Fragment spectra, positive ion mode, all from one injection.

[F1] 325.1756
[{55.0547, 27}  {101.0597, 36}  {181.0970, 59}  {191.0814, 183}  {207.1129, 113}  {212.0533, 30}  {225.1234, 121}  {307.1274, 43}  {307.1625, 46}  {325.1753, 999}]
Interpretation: Formula only (level 4): C16H24N2O5, [M+H]+. Elutes at 2.4 min.

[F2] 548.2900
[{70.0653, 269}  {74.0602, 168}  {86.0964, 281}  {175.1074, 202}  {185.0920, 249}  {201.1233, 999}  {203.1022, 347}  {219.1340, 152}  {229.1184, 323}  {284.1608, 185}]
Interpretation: Ion C23H42N5O10+, likely [M+H]+ of C23H41N5O10; structure open. Likely class: Carboxylic acids and derivatives. (p = 0.98). Elutes at 2.4 min.

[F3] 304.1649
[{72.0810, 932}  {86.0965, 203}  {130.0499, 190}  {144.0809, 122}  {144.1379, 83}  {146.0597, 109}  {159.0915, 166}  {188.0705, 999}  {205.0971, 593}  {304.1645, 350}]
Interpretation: Neutral formula C16H21N3O3 ([M+H]+); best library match Val-trp, SMILES CC(C)C(N)C(=O)NC(Cc1c[nH]c2ccccc12)C(=O)O. Elutes at 2.4 min.

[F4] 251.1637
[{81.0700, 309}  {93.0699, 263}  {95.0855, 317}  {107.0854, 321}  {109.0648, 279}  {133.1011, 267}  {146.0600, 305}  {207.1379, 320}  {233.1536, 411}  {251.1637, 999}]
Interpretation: Level 3: related to the [M+H]+ ion of 7alpha-Hydroxydehydrocostus lactone, C=C1CCC2(O)C(=C)C(=O)OC2C2C(=C)CCC12, with +H4 (+4.0313 Da). Formula C15H22O3, [M+H]+. The scaffold is a hypothesis. Elutes at 2.4 min.

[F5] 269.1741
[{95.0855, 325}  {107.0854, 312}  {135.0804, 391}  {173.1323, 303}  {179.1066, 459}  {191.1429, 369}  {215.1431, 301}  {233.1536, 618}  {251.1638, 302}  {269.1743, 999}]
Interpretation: Ion C15H25O4+, likely [M+H]+ of C15H24O4; structure open. (p = 0.89). Elutes at 2.4 min.
Chance of each structure for C15H24O4 [M+H]+: 10% Deoxydihydro-artemisinin, CC1CCC2C(C)C(O)OC3OC4(C)CCC1C32O4; 3% CC1CCC2C(C)COC3OC4(C)CCC1C32OO4; 87% other

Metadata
Species: Homo sapiens
Mass spectrometer: Q Exactive
Preparation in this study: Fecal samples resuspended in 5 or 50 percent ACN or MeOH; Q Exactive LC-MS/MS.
Extract: 5% acetonitrile
Material: feces
Study: Fecal characterization test dataset
